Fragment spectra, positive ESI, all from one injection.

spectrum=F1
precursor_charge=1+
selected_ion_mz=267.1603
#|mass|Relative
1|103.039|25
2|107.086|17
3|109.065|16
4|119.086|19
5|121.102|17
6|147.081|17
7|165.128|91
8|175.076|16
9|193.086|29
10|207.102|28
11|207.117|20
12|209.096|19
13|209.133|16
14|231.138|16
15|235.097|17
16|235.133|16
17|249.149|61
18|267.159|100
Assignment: Composition C15H23O4+; not identified further. It comes off at 8.5 min.
Peak formulas, by exact mass: m/z 103.039 C4H7O3+ (C11H16O lost) | m/z 107.086 C8H11+ (C7H12O4 lost) | m/z 109.065 C7H9O+ (C8H14O3 lost) | m/z 119.086 C9H11+ (C6H12O4 lost) | m/z 121.102 C9H13+ (C6H10O4 lost) | m/z 147.081 C10H11O+ (C5H12O3 lost) | m/z 165.128 C11H17O+ (C4H6O3 lost) | m/z 193.086 C11H13O3+ (C4H10O lost) | m/z 207.102 C12H15O3+ (C3H8O lost) | m/z 231.138 C15H19O2+ (2 H2O lost) | m/z 235.133 C14H19O3+ (CH4O lost) | m/z 249.149 C15H21O3+ (H2O lost) | m/z 267.159 precursor

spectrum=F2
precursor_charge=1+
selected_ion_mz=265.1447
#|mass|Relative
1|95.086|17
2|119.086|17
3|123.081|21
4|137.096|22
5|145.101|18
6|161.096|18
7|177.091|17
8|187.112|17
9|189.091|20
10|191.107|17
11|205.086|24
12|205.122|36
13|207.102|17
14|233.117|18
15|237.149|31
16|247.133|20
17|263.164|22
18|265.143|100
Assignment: Composition C15H21O4+; not identified further. It comes off at 8.4 min.
Peak formulas, by exact mass: m/z 95.086 C7H11+ (C8H10O4 lost) | m/z 119.086 C9H11+ (C6H10O4 lost) | m/z 123.081 C8H11O+ (C7H10O3 lost) | m/z 137.096 C9H13O+ (C6H8O3 lost) | m/z 145.101 C11H13+ (C4H8O4 lost) | m/z 161.096 C11H13O+ (C4H8O3 lost) | m/z 177.091 C11H13O2+ (C4H8O2 lost) | m/z 187.112 C13H15O+ (C2H6O3 lost) | m/z 189.091 C12H13O2+ (C3H8O2 lost) | m/z 191.107 C12H15O2+ (C3H6O2 lost) | m/z 205.086 C12H13O3+ (C3H8O lost) | m/z 205.122 C13H17O2+ (C2H4O2 lost) | m/z 207.102 C12H15O3+ (C3H6O lost) | m/z 233.117 C14H17O3+ (CH4O lost) | m/z 237.149 C14H21O3+ (CO lost) | m/z 247.133 C15H19O3+ (H2O lost) | m/z 265.143 precursor

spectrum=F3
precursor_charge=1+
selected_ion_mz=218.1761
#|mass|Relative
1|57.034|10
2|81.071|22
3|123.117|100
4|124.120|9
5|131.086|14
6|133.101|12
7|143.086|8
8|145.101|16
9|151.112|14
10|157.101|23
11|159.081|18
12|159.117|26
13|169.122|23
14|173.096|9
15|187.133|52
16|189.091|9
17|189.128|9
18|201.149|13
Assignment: Ion C11H24NO3+, likely [M+NH4]+ of C11H20O3; structure open. It comes off at 8.5 min.
Peak formulas, by exact mass: m/z 57.034 C3H5O+ (C8H19NO2 lost) | m/z 81.071 C6H9+ (C5H15NO3 lost) | m/z 123.117 C9H15+ (C2H9NO3 lost) | m/z 133.101 C10H13+ (CH11NO3 lost) | m/z 151.112 C10H15O+ (CH9NO2 lost) | m/z 169.122 C10H17O2+ (CH7NO lost) | m/z 187.133 C10H19O3+ (CH5N lost) | m/z 201.149 C11H21O3+ (NH3 lost)

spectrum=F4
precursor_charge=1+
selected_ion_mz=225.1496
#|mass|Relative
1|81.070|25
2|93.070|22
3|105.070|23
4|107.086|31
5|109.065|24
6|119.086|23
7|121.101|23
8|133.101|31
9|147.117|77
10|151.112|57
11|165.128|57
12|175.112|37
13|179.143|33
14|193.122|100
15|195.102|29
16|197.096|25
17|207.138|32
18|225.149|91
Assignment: Composition C13H21O3+; not identified further. It comes off at 8.6 min.
Peak formulas, by exact mass: m/z 81.070 C6H9+ (C7H12O3 lost) | m/z 93.070 C7H9+ (C6H12O3 lost) | m/z 105.070 C8H9+ (C5H12O3 lost) | m/z 107.086 C8H11+ (C5H10O3 lost) | m/z 109.065 C7H9O+ (C6H12O2 lost) | m/z 119.086 C9H11+ (C4H10O3 lost) | m/z 121.101 C9H13+ (C4H8O3 lost) | m/z 133.101 C10H13+ (C3H8O3 lost) | m/z 147.117 C11H15+ (C2H6O3 lost) | m/z 151.112 C10H15O+ (C3H6O2 lost) | m/z 165.128 C11H17O+ (C2H4O2 lost) | m/z 175.112 C12H15O+ (CH6O2 lost) | m/z 179.143 C12H19O+ (CH2O2 lost) | m/z 193.122 C12H17O2+ (CH4O lost) | m/z 195.102 C11H15O3+ (C2H6 lost) | m/z 207.138 C13H19O2+ (H2O lost) | m/z 225.149 precursor

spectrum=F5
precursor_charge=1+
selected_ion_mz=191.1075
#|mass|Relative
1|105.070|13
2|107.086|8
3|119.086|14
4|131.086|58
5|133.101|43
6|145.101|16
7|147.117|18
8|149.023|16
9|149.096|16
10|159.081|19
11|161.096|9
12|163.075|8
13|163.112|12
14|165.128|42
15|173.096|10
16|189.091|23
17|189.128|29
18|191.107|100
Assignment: Composition C12H15O2+; not identified further. It comes off at 8.6 min.
Peak formulas, by exact mass: m/z 105.070 C8H9+ (C4H6O2 lost) | m/z 107.086 C8H11+ (C4H4O2 lost) | m/z 119.086 C9H11+ (C3H4O2 lost) | m/z 131.086 C10H11+ (C2H4O2 lost) | m/z 133.101 C10H13+ (C2H2O2 lost) | m/z 145.101 C11H13+ (CH2O2 lost) | m/z 147.117 C11H15+ (CO2 lost) | m/z 149.096 C10H13O+ (C2H2O lost) | m/z 159.081 C11H11O+ (CH4O lost) | m/z 161.096 C11H13O+ (CH2O lost) | m/z 163.075 C10H11O2+ (C2H4 lost) | m/z 163.112 C11H15O+ (CO lost) | m/z 173.096 C12H13O+ (H2O lost) | m/z 191.107 precursor

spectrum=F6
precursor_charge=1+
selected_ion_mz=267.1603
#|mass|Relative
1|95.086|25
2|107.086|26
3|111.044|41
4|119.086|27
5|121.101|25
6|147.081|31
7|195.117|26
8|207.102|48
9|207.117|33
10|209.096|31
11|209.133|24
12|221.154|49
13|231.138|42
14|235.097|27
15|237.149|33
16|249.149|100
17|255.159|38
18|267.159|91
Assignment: Composition C15H23O4+; not identified further. It comes off at 8.6 min.
Peak formulas, by exact mass: m/z 95.086 C7H11+ (C8H12O4 lost) | m/z 107.086 C8H11+ (C7H12O4 lost) | m/z 111.044 C6H7O2+ (C9H16O2 lost) | m/z 119.086 C9H11+ (C6H12O4 lost) | m/z 121.101 C9H13+ (C6H10O4 lost) | m/z 147.081 C10H11O+ (C5H12O3 lost) | m/z 195.117 C15H15+ (H8O4 lost) | m/z 207.102 C12H15O3+ (C3H8O lost) | m/z 221.154 C14H21O2+ (CH2O2 lost) | m/z 231.138 C15H19O2+ (2 H2O lost) | m/z 237.149 C14H21O3+ (CH2O lost) | m/z 249.149 C15H21O3+ (H2O lost) | m/z 267.159 precursor

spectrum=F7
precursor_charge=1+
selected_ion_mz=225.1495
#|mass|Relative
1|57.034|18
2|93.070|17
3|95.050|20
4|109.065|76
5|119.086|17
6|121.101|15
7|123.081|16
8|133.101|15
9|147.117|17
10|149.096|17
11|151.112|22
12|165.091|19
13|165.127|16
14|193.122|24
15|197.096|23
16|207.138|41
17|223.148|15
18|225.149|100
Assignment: Composition C13H21O3+; not identified further. It comes off at 8.5 min.
Peak formulas, by exact mass: m/z 57.034 C3H5O+ (C10H16O2 lost) | m/z 93.070 C7H9+ (C6H12O3 lost) | m/z 95.050 C6H7O+ (C7H14O2 lost) | m/z 109.065 C7H9O+ (C6H12O2 lost) | m/z 119.086 C9H11+ (C4H10O3 lost) | m/z 121.101 C9H13+ (C4H8O3 lost) | m/z 123.081 C8H11O+ (C5H10O2 lost) | m/z 133.101 C10H13+ (C3H8O3 lost) | m/z 147.117 C11H15+ (C2H6O3 lost) | m/z 149.096 C10H13O+ (C3H8O2 lost) | m/z 151.112 C10H15O+ (C3H6O2 lost) | m/z 165.091 C10H13O2+ (C3H8O lost) | m/z 165.127 C11H17O+ (C2H4O2 lost) | m/z 193.122 C12H17O2+ (CH4O lost) | m/z 207.138 C13H19O2+ (H2O lost) | m/z 225.149 precursor

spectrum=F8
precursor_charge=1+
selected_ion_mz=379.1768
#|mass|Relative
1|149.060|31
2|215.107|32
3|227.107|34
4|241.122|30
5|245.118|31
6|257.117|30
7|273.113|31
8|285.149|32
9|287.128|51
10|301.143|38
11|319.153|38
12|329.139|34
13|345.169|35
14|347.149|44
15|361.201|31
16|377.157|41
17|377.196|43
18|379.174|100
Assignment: Ion C20H27O7+, likely [M+H]+ of C20H26O7; structure open. It comes off at 8.5 min.
Peak formulas, by exact mass: m/z 149.060 C9H9O2+ | m/z 215.107 C14H15O2+ (C6H12O5 lost) | m/z 227.107 C15H15O2+ (C5H12O5 lost) | m/z 241.122 C16H17O2+ (C4H10O5 lost) | m/z 245.118 C15H17O3+ (C5H10O4 lost) | m/z 257.117 C16H17O3+ (C4H10O4 lost) | m/z 273.113 C16H17O4+ (C4H10O3 lost) | m/z 285.149 C18H21O3+ (C2H6O4 lost) | m/z 287.128 C17H19O4+ (C3H8O3 lost) | m/z 301.143 C18H21O4+ (C2H6O3 lost) | m/z 319.153 C18H23O5+ (C2H4O2 lost) | m/z 329.139 C19H21O5+ (CH6O2 lost) | m/z 347.149 C19H23O6+ (CH4O lost) | m/z 379.174 precursor
Chance of each structure for C20H26O7 [M+H]+: COC(=O)CC1OC(=O)C=C2C3(C)CCCC(C)(C(C)=O)C3C(O)C3OC213 0.20 | COC1C2OC(=O)C(C2C(C)C)C2C3OC3C3(CC(C(C)=O)C(=O)O3)C12C (in silico) 0.12 | other 0.68

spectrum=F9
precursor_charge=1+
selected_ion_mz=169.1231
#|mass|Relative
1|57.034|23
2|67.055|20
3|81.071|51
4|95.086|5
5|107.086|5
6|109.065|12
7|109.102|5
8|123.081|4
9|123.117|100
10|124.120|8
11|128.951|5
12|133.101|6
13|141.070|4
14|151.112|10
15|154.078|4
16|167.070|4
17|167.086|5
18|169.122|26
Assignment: Composition C10H17O2+; not identified further. Co-elutes with F3, which gives this ion as a fragment: possibly formed in the source. It comes off at 8.5 min.
Peak formulas, by exact mass: m/z 57.034 C3H5O+ (C7H12O lost) | m/z 67.055 C5H7+ (C5H10O2 lost) | m/z 81.071 C6H9+ (C4H8O2 lost) | m/z 95.086 C7H11+ (C3H6O2 lost) | m/z 107.086 C8H11+ (C2H6O2 lost) | m/z 109.065 C7H9O+ (C3H8O lost) | m/z 109.102 C8H13+ (C2H4O2 lost) | m/z 123.117 C9H15+ (CH2O2 lost) | m/z 133.101 C10H13+ (2 H2O lost) | m/z 151.112 C10H15O+ (H2O lost) | m/z 169.122 precursor

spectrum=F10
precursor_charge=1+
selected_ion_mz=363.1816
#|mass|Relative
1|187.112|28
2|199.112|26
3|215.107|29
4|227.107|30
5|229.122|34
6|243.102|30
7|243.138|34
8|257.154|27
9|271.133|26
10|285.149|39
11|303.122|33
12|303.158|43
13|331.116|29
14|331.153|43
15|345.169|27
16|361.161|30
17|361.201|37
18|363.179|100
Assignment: Ion C20H27O6+, likely [M+H]+ of C20H26O6; structure open. It comes off at 8.5 min.
Peak formulas, by exact mass: m/z 187.112 C13H15O+ (C7H12O5 lost) | m/z 199.112 C14H15O+ (C6H12O5 lost) | m/z 215.107 C14H15O2+ (C6H12O4 lost) | m/z 227.107 C15H15O2+ (C5H12O4 lost) | m/z 229.122 C15H17O2+ (C5H10O4 lost) | m/z 243.102 C15H15O3+ (C5H12O3 lost) | m/z 243.138 C16H19O2+ (C4H8O4 lost) | m/z 257.154 C17H21O2+ (C3H6O4 lost) | m/z 271.133 C17H19O3+ (C3H8O3 lost) | m/z 285.149 C18H21O3+ (C2H6O3 lost) | m/z 303.122 C17H19O5+ (C3H8O lost) | m/z 303.158 C18H23O4+ (C2H4O2 lost) | m/z 331.153 C19H23O5+ (CH4O lost) | m/z 345.169 C20H25O5+ (H2O lost) | m/z 363.179 precursor

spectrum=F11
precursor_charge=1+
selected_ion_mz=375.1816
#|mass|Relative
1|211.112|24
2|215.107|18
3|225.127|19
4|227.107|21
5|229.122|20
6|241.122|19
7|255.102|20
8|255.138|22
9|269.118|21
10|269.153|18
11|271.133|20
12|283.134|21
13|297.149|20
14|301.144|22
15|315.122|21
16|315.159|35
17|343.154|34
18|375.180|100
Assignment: Ion C21H27O6+, likely [M+H]+ of C21H26O6; structure open. It comes off at 8.5 min.
Peak formulas, by exact mass: m/z 211.112 C15H15O+ (C6H12O5 lost) | m/z 215.107 C14H15O2+ (C7H12O4 lost) | m/z 225.127 C16H17O+ (C5H10O5 lost) | m/z 227.107 C15H15O2+ (C6H12O4 lost) | m/z 229.122 C15H17O2+ (C6H10O4 lost) | m/z 241.122 C16H17O2+ (C5H10O4 lost) | m/z 255.102 C16H15O3+ (C5H12O3 lost) | m/z 255.138 C17H19O2+ (C4H8O4 lost) | m/z 269.118 C17H17O3+ (C4H10O3 lost) | m/z 269.153 C18H21O2+ (C3H6O4 lost) | m/z 271.133 C17H19O3+ (C4H8O3 lost) | m/z 283.134 C18H19O3+ (C3H8O3 lost) | m/z 297.149 C19H21O3+ (C2H6O3 lost) | m/z 301.144 C18H21O4+ (C3H6O2 lost) | m/z 315.122 C18H19O5+ (C3H8O lost) | m/z 315.159 C19H23O4+ (C2H4O2 lost) | m/z 343.154 C20H23O5+ (CH4O lost) | m/z 375.180 precursor

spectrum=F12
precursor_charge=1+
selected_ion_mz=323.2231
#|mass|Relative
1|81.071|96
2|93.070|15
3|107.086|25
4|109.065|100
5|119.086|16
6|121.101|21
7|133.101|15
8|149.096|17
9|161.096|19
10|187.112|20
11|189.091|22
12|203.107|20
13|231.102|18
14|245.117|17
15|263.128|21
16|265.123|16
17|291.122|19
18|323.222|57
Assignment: Composition C19H31O4+; not identified further. It comes off at 8.6 min.
Peak formulas, by exact mass: m/z 81.071 C6H9+ | m/z 93.070 C7H9+ | m/z 107.086 C8H11+ | m/z 109.065 C7H9O+ | m/z 119.086 C9H11+ | m/z 121.101 C9H13+ | m/z 133.101 C10H13+ (C9H18O4 lost) | m/z 149.096 C10H13O+ (C9H18O3 lost) | m/z 161.096 C11H13O+ (C8H18O3 lost) | m/z 323.222 precursor

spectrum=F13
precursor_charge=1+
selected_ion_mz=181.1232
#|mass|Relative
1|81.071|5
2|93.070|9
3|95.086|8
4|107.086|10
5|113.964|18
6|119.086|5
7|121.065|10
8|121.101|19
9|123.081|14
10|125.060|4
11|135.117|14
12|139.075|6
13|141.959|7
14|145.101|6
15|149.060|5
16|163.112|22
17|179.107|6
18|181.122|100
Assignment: Ion C11H17O2+, likely [M+H]+ of C11H16O2; structure open. It comes off at 8.5 min.
Peak formulas, by exact mass: m/z 81.071 C6H9+ (C5H8O2 lost) | m/z 93.070 C7H9+ (C4H8O2 lost) | m/z 95.086 C7H11+ (C4H6O2 lost) | m/z 107.086 C8H11+ (C3H6O2 lost) | m/z 119.086 C9H11+ (C2H6O2 lost) | m/z 121.065 C8H9O+ (C3H8O lost) | m/z 121.101 C9H13+ (C2H4O2 lost) | m/z 123.081 C8H11O+ (C3H6O lost) | m/z 125.060 C7H9O2+ (C4H8 lost) | m/z 135.117 C10H15+ (CH2O2 lost) | m/z 139.075 C8H11O2+ (C3H6 lost) | m/z 145.101 C11H13+ (2 H2O lost) | m/z 163.112 C11H15O+ (H2O lost) | m/z 181.122 precursor
Chance of each structure for C11H16O2 [M+H]+: Dihydroactinidiolide, CC1(C)CCCC2(C)OC(=O)C=C12 0.45 | CC1=C(C)C2(C)CC(=O)OC2(C)C1 0.04 | other 0.51

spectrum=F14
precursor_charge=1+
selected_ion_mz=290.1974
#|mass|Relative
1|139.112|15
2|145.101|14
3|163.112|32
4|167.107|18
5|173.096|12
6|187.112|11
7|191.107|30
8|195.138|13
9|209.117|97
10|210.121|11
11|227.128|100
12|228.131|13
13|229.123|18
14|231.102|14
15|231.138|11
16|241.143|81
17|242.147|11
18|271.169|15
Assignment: Ion C14H28NO5+, likely [M+NH4]+ of C14H24O5; structure open. It comes off at 8.5 min.
Peak formulas, by exact mass: m/z 139.112 C9H15O+ (C5H13NO4 lost) | m/z 145.101 C11H13+ (C3H15NO5 lost) | m/z 163.112 C11H15O+ (C3H13NO4 lost) | m/z 173.096 C12H13O+ (C2H15NO4 lost) | m/z 187.112 C13H15O+ (CH13NO4 lost) | m/z 191.107 C12H15O2+ (C2H13NO3 lost) | m/z 195.138 C12H19O2+ (C2H9NO3 lost) | m/z 209.117 C12H17O3+ (C2H11NO2 lost) | m/z 227.128 C12H19O4+ (C2H9NO lost) | m/z 241.143 C13H21O4+ (CH7NO lost)

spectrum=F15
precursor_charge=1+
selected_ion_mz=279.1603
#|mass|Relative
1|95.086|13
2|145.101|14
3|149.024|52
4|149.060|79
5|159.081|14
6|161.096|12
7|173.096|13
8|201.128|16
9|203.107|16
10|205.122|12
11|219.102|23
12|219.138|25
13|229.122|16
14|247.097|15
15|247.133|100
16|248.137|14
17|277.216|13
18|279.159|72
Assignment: Composition C16H23O4+; not identified further. It comes off at 8.6 min.
Peak formulas, by exact mass: m/z 95.086 C7H11+ (C9H12O4 lost) | m/z 145.101 C11H13+ (C5H10O4 lost) | m/z 149.024 C8H5O3+ (C8H18O lost) | m/z 149.060 C9H9O2+ (C7H14O2 lost) | m/z 159.081 C11H11O+ (C5H12O3 lost) | m/z 161.096 C11H13O+ (C5H10O3 lost) | m/z 173.096 C12H13O+ (C4H10O3 lost) | m/z 201.128 C14H17O+ (C2H6O3 lost) | m/z 203.107 C13H15O2+ (C3H8O2 lost) | m/z 205.122 C13H17O2+ (C3H6O2 lost) | m/z 219.102 C13H15O3+ (C3H8O lost) | m/z 219.138 C14H19O2+ (C2H4O2 lost) | m/z 229.122 C15H17O2+ (CH6O2 lost) | m/z 247.133 C15H19O3+ (CH4O lost) | m/z 279.159 precursor

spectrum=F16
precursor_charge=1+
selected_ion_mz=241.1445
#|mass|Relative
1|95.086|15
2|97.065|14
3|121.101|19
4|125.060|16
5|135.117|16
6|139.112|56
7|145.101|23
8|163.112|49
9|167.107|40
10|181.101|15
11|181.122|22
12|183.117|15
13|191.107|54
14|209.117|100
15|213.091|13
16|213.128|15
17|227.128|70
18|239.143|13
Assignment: Composition C13H21O4+; not identified further. It comes off at 8.5 min.
Peak formulas, by exact mass: m/z 95.086 C7H11+ (C6H10O4 lost) | m/z 97.065 C6H9O+ (C7H12O3 lost) | m/z 121.101 C9H13+ (C4H8O4 lost) | m/z 125.060 C7H9O2+ (C6H12O2 lost) | m/z 135.117 C10H15+ (C3H6O4 lost) | m/z 139.112 C9H15O+ (C4H6O3 lost) | m/z 145.101 C11H13+ (C2H8O4 lost) | m/z 163.112 C11H15O+ (C2H6O3 lost) | m/z 167.107 C10H15O2+ (C3H6O2 lost) | m/z 181.122 C11H17O2+ (C2H4O2 lost) | m/z 191.107 C12H15O2+ (CH6O2 lost) | m/z 209.117 C12H17O3+ (CH4O lost) | m/z 227.128 C12H19O4+ (CH2 lost)

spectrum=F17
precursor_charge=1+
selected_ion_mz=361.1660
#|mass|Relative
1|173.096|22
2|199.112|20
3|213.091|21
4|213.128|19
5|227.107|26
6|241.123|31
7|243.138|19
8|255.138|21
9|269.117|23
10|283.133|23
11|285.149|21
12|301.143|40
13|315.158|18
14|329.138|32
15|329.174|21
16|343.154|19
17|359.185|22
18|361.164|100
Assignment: Composition C20H25O6+; not identified further. It comes off at 8.5 min.
Peak formulas, by exact mass: m/z 173.096 C12H13O+ (C8H12O5 lost) | m/z 199.112 C14H15O+ (C6H10O5 lost) | m/z 213.091 C14H13O2+ (C6H12O4 lost) | m/z 213.128 C15H17O+ (C5H8O5 lost) | m/z 227.107 C15H15O2+ (C5H10O4 lost) | m/z 241.123 C16H17O2+ (C4H8O4 lost) | m/z 243.138 C16H19O2+ (C4H6O4 lost) | m/z 255.138 C17H19O2+ (C3H6O4 lost) | m/z 269.117 C17H17O3+ (C3H8O3 lost) | m/z 283.133 C18H19O3+ (C2H6O3 lost) | m/z 285.149 C18H21O3+ (C2H4O3 lost) | m/z 301.143 C18H21O4+ (C2H4O2 lost) | m/z 315.158 C19H23O4+ (CH2O2 lost) | m/z 329.138 C19H21O5+ (CH4O lost) | m/z 343.154 C20H23O5+ (H2O lost) | m/z 361.164 precursor

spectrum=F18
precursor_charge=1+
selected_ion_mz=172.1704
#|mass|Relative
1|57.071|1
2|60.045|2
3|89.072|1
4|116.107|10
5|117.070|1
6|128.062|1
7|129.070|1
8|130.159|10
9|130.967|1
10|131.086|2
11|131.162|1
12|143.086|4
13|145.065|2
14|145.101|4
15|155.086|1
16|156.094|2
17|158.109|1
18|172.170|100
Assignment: Ion C10H22NO+, likely [M+H]+ of C10H21NO; structure open. Class: Carboxylic acids and derivatives. It comes off at 8.6 min.
Peak formulas, by exact mass: m/z 57.071 C4H9+ (C6H13NO lost) | m/z 60.045 C2H6NO+ (C8H16 lost) | m/z 116.107 C6H14NO+ (C4H8 lost) | m/z 130.159 C8H20N+ (C2H2O lost) | m/z 172.170 precursor
Chance of each structure for C10H21NO [M+H]+: N,N-Dibutylacetamide, CCCCN(CCCC)C(C)=O 0.18 | other 0.82

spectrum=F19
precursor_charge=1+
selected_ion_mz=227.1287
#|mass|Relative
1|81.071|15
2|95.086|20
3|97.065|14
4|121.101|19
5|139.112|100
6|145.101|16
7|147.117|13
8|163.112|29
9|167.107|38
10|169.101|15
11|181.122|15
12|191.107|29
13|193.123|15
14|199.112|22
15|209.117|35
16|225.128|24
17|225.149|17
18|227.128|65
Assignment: Composition C12H19O4+; not identified further. It comes off at 8.5 min.
Peak formulas, by exact mass: m/z 81.071 C6H9+ (C6H10O4 lost) | m/z 95.086 C7H11+ (C5H8O4 lost) | m/z 97.065 C6H9O+ (C6H10O3 lost) | m/z 121.101 C9H13+ (C3H6O4 lost) | m/z 139.112 C9H15O+ (C3H4O3 lost) | m/z 145.101 C11H13+ (CH6O4 lost) | m/z 147.117 C11H15+ (CH4O4 lost) | m/z 163.112 C11H15O+ (CH2O2 + H2O lost) | m/z 167.107 C10H15O2+ (C2H4O2 lost) | m/z 181.122 C11H17O2+ (CH2O2 lost) | m/z 191.107 C12H15O2+ (2 H2O lost) | m/z 209.117 C12H17O3+ (H2O lost) | m/z 227.128 precursor

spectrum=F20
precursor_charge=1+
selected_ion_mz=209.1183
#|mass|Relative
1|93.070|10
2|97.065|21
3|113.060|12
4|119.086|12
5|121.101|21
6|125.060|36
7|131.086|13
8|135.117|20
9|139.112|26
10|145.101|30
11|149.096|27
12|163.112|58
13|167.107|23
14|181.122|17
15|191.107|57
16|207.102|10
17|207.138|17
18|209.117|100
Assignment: Composition C12H17O3+; not identified further. It comes off at 8.5 min.
Peak formulas, by exact mass: m/z 93.070 C7H9+ (C5H8O3 lost) | m/z 97.065 C6H9O+ (C6H8O2 lost) | m/z 113.060 C6H9O2+ (C6H8O lost) | m/z 119.086 C9H11+ (C3H6O3 lost) | m/z 121.101 C9H13+ (C3H4O3 lost) | m/z 125.060 C7H9O2+ (C5H8O lost) | m/z 131.086 C10H11+ (C2H6O3 lost) | m/z 135.117 C10H15+ (C2H2O3 lost) | m/z 139.112 C9H15O+ (C3H2O2 lost) | m/z 145.101 C11H13+ (CH2O2 + H2O lost) | m/z 149.096 C10H13O+ (C2H4O2 lost) | m/z 163.112 C11H15O+ (CH2O2 lost) | m/z 167.107 C10H15O2+ (C2H2O lost) | m/z 181.122 C11H17O2+ (CO lost) | m/z 191.107 C12H15O2+ (H2O lost) | m/z 209.117 precursor

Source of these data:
Listed for the study as a whole: Synechococcus, environmental samples
MS platform: Q Exactive HF-X
Preparation in this study: Solid-phase extracted (PPL) marine DOM samples; LC-MS/MS on Q Exactive HF-X, positive ionisation, MS2 acquisition.
Method: positive mode, MS2, Q Exactive HF-X
Dataset: DOM Interlab-LCMS 2021 - lab 18
